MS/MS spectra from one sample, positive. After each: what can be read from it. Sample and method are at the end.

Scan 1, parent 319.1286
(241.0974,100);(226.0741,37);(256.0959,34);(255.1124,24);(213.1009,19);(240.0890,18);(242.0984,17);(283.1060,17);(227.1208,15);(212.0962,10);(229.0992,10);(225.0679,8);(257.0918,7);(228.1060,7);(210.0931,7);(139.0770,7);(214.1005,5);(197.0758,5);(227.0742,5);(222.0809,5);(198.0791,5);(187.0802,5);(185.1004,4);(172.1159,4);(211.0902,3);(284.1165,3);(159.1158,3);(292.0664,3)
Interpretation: Likely formula C16H18N2O5 ([M+H]+, ion C16H19N2O5+). Confidence 0.91. Retention time: 3.3 min.
Peak formulas, by exact mass: 139.0770 C8H11O2+; 210.0931 C14H12NO+; 212.0962 C13H12N2O+•; 213.1009 C10H15NO4+•; 225.0679 C13H9N2O2+; 226.0741 C13H10N2O2+•; 227.1208 C14H15N2O+; 229.0992 C13H13N2O2+; 240.0890 C11H14NO5+; 241.0974 C14H13N2O2+; 255.1124 C12H17NO5+•
Candidates for C16H18N2O5 [M+H]+, with the chance of each: 0.09 C=CC1=C(C)C(O)(C=C2NC(=O)C(CCC(=O)O)=C2C)NC1=O; 0.08 C=CC1=C(C)C(=O)NC1(O)C=C1NC(=O)C(CCC(=O)O)=C1C; 0.05 C=CC1=C(C)C(=O)NC1=CC1(O)NC(=O)C(CCC(=O)O)=C1C; 0.78 none of these

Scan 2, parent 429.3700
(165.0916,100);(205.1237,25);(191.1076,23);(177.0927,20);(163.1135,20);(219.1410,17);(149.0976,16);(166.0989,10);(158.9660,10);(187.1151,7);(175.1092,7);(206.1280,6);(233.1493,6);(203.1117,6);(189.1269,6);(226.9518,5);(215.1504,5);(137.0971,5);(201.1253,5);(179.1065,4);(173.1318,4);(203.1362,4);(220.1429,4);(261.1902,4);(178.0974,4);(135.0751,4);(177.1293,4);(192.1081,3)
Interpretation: The ion is C29H49O2+. Confidence 0.98. Retention time: 9.3 min.
Peak formulas, by exact mass: 137.0971 C9H13O+; 149.0976 C10H13O+; 163.1135 C11H15O+; 165.0916 C10H13O2+; 166.0989 C10H14O2+•; 177.0927 C11H13O2+; 191.1076 C12H15O2+; 205.1237 C13H17O2+
Candidates for C29H48O2 [M+H]+, with the chance of each: 0.26 Cc1c(C)c2c(c(C)c1O)CCC(C)(C=CCC(C)CCCC(C)CCCC(C)C)O2; 0.74 none of these

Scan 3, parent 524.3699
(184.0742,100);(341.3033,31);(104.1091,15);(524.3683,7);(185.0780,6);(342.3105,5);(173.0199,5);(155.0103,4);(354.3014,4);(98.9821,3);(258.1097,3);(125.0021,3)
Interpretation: Fragments are those of a lysophosphatidylcholine. Mass fits LPC 18:0, C26H54NO7P, as [M+H]+. Retention time: 6.6 min.
Peak formulas, by exact mass: 155.0103 C3H8O5P+; 184.0742 C5H15NO4P+; 354.3014 C21H40NO3+; 524.3683 C26H55NO7P+ (precursor)

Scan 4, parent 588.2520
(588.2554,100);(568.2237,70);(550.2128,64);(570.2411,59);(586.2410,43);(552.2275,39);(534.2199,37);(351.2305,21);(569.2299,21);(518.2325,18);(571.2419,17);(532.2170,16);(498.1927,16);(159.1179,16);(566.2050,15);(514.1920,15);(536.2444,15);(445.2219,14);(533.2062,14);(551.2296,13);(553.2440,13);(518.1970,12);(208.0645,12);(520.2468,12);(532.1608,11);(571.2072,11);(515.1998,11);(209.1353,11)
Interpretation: Formula only (level 4): C27H35FN7O5P, [M+H]+. Retention time: 3.5 min.
Peak formulas, by exact mass: 159.1179 C12H15+; 515.1998 C24H29FN6O4P+; 518.1970 C24H30FN5O5P+; 532.2170 C25H32FN5O5P+; 552.2275 C27H33N6O5P+•; 570.2411 C27H34FN7O4P+; 588.2554 C27H36FN7O5P+ (precursor)

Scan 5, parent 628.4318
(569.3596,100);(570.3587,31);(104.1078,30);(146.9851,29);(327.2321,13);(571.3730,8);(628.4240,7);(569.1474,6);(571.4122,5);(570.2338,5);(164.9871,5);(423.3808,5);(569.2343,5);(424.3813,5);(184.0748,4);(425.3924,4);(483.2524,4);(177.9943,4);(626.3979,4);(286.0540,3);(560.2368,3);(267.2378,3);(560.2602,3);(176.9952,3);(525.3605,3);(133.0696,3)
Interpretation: Lipid LPC 24:1 (C32H64NO7P, [M+Na]+); chains and positions are not fixed. Confidence 0.93. Retention time: 7.6 min.
Peak formulas, by exact mass: 104.1078 C5H14NO+; 146.9851 C4H4O4P+; 423.3808 C25H52NaO3+; 569.3596 C29H55NaO7P+; 570.3587 C28H54NNaO7P+

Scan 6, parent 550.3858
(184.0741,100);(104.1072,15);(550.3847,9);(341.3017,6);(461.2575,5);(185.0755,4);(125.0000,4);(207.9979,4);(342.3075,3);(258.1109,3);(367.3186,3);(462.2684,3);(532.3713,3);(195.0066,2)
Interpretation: lysophosphatidylcholine; LPC 20:1; C28H56NO7P; [M+H]+. The chain is known only by its carbons and double bonds. Retention time: 6.5 min.
Peak formulas, by exact mass: 104.1072 C5H14NO+; 125.0000 C2H6O4P+; 184.0741 C5H15NO4P+; 550.3847 C28H57NO7P+ (precursor)

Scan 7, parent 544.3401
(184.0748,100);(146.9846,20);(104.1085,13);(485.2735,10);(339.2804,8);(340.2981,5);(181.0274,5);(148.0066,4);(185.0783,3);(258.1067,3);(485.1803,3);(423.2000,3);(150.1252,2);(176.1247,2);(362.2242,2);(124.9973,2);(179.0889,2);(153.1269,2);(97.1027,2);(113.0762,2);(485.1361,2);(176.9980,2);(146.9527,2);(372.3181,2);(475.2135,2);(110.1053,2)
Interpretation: The ion is C26H52NNaO7P+. Confidence 0.95. Retention time: 6.0 min.
Peak formulas, by exact mass: 104.1085 C5H14NO+; 146.9846 C4H4O4P+

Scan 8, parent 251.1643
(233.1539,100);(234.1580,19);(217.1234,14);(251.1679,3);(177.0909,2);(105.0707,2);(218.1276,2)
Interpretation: Likely formula C15H22O3 ([M+H]+, ion C15H23O3+). Confidence 0.97. Retention time: 6.4 min.
Peak formulas, by exact mass: 217.1234 C14H17O2+; 233.1539 C15H21O2+; 251.1679 C15H23O3+ (precursor)
Candidates for C15H22O3 [M+H]+, with the chance of each: 0.08 3,5-ditert-butyl-2-hydroxybenzoic acid, CC(C)(C)c1cc(C(=O)O)c(O)c(C(C)(C)C)c1; 0.06 3,5-Di-Tert-Butyl-4-Hydroxybenzoic Acid, CC(C)(C)c1cc(C(=O)O)cc(C(C)(C)C)c1O; 0.86 none of these

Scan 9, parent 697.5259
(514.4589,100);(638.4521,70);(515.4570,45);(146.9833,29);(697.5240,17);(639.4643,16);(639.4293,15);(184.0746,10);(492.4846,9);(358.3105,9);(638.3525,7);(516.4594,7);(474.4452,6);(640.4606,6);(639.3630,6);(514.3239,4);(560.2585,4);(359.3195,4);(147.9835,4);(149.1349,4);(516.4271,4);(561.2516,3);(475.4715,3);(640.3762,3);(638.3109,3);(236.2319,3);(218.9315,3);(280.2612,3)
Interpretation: Likely formula C37H75N2O6P ([M+Na]+, ion C37H75N2NaO6P+). Confidence 0.95. Retention time: 7.9 min.
Peak formulas, by exact mass: 146.9833 C2H5NaO4P+; 515.4570 C31H60N2NaO2+; 638.4521 C34H66NNaO6P+; 697.5240 C37H75N2NaO6P+ (precursor)

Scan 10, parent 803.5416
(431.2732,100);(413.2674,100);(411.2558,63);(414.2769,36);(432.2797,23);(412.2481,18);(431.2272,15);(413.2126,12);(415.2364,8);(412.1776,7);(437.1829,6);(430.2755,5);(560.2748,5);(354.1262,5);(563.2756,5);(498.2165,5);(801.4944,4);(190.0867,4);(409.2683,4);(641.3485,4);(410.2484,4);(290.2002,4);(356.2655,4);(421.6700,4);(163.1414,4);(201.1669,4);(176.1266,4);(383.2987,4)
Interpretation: The ion is C48H76NaO8+. Class: Steroids and steroid derivatives. Confidence 1.00. Retention time: 5.5 min.
Peak formulas, by exact mass: 383.2987 C26H39O2+; 413.2674 C24H38NaO4+; 415.2364 C21H35O8+; 431.2272 C28H31O4+

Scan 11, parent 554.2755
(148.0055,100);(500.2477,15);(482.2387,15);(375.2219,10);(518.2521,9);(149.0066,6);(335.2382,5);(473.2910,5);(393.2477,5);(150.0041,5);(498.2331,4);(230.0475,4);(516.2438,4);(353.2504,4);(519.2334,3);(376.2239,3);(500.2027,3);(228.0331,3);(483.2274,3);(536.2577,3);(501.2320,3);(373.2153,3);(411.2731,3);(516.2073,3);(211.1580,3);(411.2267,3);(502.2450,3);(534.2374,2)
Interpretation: Likely formula C26H45NO8S ([M+Na]+, ion C26H45NNaO8S+). Confidence 0.99. Retention time: 3.1 min.
Peak formulas, by exact mass: 148.0055 C2H7NNaO3S+; 150.0041 C3H4NO6+; 473.2910 C26H42NaO6+
Candidates for C26H45NO8S [M+Na]+, with the chance of each: 0.08 CC(CCC(=O)NCCS(=O)(=O)O)C1CCC2C3C(O)CC4C(O)C(O)CCC4(C)C3CC(O)C12C; 0.05 CC(CCC(=O)NCCS(=O)(=O)O)C1CCC2(O)C3C(O)CC4CC(O)CC(O)C4(C)C3CCC12C; 0.87 none of these

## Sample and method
Source given for the study: animalia
Instrument: maXis
Preparation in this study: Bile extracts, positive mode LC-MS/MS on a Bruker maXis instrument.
Method: positive mode LC-MS/MS, maXis
Material: bile
Data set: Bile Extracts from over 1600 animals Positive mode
